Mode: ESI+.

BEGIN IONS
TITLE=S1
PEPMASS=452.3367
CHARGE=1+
70.0655 9 C4H8N+
86.0965 11 C5H12N+
95.0855 8 C7H11+
126.0912 13 C7H12NO+
180.1020 100 C10H14NO2+
380.2957 20 C26H38NO+ (H8O4 lost)
398.3055 29 C26H40NO2+ (3 H2O lost)
416.3176 21 C26H42NO3+ (2 H2O lost)
434.3282 23 C26H44NO4+ (H2O lost)
452.3381 25 C26H46NO5+ (precursor)
END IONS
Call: C26H46NO5+; most likely C26H45NO5 as [M+H]+. No structure assigned. It comes off at 3.3 min.

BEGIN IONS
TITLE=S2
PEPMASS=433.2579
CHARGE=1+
81.0701 30 C6H9+
86.0966 26
107.0856 35 C8H11+
109.1011 29 C8H13+
119.0855 32 C9H11+
121.0645 40 C8H9O+
145.1013 29 C11H13+
229.1584 34 C16H21O+
247.1692 100 C16H23O2+ (C9H14O4 lost)
397.2354 38 C25H33O4+ (2 H2O lost)
END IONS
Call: The ion is best explained as C25H37O6+. It comes off at 3.5 min.

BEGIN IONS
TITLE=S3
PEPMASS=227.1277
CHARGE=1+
83.0494 32 C5H7O+ (C7H12O3 lost)
84.9597 36
111.0441 100 C6H7O2+ (C6H12O2 lost)
111.0805 25 C7H11O+ (C5H8O3 lost)
135.1164 35 C10H15+ (C2H4O4 lost)
153.1276 54 C10H17O+ (C2H2O3 lost)
162.0071 50
163.1116 54 C11H15O+ (CH2O2 + H2O lost)
181.1223 62 C11H17O2+ (CH2O2 lost)
191.1065 39 C12H15O2+ (2 H2O lost)
END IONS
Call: Composition C12H19O4+; not identified further. It comes off at 3.5 min.

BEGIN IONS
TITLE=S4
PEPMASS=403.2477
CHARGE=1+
81.0700 23 C6H9+
107.0857 23 C8H11+
133.1010 23 C10H13+
157.1011 26 C12H13+
315.2314 30
339.2306 28 C23H31O2+ (CH2O2 + H2O lost)
349.2156 52 C24H29O2+ (3 H2O lost)
367.2272 100 C24H31O3+ (2 H2O lost)
385.2376 76 C24H33O4+ (H2O lost)
403.2537 65
END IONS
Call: Level 3: C24H34O5 | [M+H]+ | Dehydrocholic acid or isomer | CC(CCC(=O)O)C1CCC2C3C(=O)CC4CC(=O)CCC4(C)C3CC(=O)C12C. Belongs to Lipids and lipid-like molecules / Steroids and steroid derivatives. It comes off at 3.5 min.

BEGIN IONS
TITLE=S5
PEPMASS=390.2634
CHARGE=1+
81.0699 33 C6H9+
107.0854 37 C8H11+
121.1011 37 C9H13+
133.1010 32 C10H13+
145.1015 41 C11H13+
147.1171 73 C11H15+
149.0234 74 C8H5O3+
161.1328 30 C12H17+
255.2107 76 C19H27+ (C4H9NO4 lost)
273.2209 100 C19H29O+ (C4H7NO3 lost)
END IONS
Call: Composition C23H36NO4+; not identified further. It comes off at 3.6 min.

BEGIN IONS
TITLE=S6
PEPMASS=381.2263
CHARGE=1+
105.0699 52 C8H9+
107.0856 28 C8H11+
131.0856 31 C10H11+
145.1010 33 C11H13+
157.1009 38 C12H13+
263.1795 24 C20H23+ (CH10O6 lost)
327.1955 35 C21H27O3+ (3 H2O lost)
335.1284 26
345.2070 100 C21H29O4+ (2 H2O lost)
363.2182 31 C21H31O5+ (H2O lost)
END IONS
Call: The ion is best explained as C21H33O6+. It comes off at 3.6 min.

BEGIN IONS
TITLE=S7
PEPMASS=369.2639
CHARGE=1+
81.0701 37 C6H9+
95.0857 35 C7H11+
145.1013 34 C11H13+
149.0965 36 C10H13O+
159.1169 36 C12H15+
279.2103 35 C21H27+ (H10O5 lost)
297.2210 100 C21H29O+ (H8O4 lost)
315.2330 52 C21H31O2+ (3 H2O lost)
333.2469 34
351.2324 56
END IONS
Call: C21H37O5+; most likely C21H36O5 as [M+H]+. No structure assigned. It comes off at 3.7 min.
Ranked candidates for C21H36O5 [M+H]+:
- Beta-Cortol, CC12CCC(O)CC1CCC1C2C(O)CC2(C)C1CCC2(O)C(O)CO: 17%
- CC(O)C1CC(O)C2(O)C3CCC4CC(O)CCC4(CO)C3CCC12C: 4%
- not listed: 79%

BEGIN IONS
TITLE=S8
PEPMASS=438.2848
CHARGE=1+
93.0699 13 C7H9+
95.0854 13 C7H11+
107.0855 14 C8H11+
119.0855 13 C9H11+
157.1013 12 C12H13+
349.2164 27 C24H29O2+ (H11NO4 lost)
367.2270 67 C24H31O3+ (H9NO3 lost)
385.2376 100 C24H33O4+ (2 H2O + NH3 lost)
386.2420 12
403.2473 40 C24H35O5+ (H2O + NH3 lost)
END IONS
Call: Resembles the [M+NH4]+ spectrum of Dehydrocholic acid (CC(CCC(=O)O)C1CCC2C3C(=O)CC4CC(=O)CCC4(C)C3CC(=O)C12C, m/z 420.2744); the precursor differs by +H2O. 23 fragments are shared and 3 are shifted. That gives C24H40NO6+. The formula is firmer than the structure. It comes off at 3.7 min.

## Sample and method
Organism: Rattus norvegicus
Instrument: maXis
Method: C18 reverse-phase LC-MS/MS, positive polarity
Material: feces
Study: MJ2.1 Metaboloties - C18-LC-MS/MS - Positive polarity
Keywords: MJ2.1 metabolites
Accession: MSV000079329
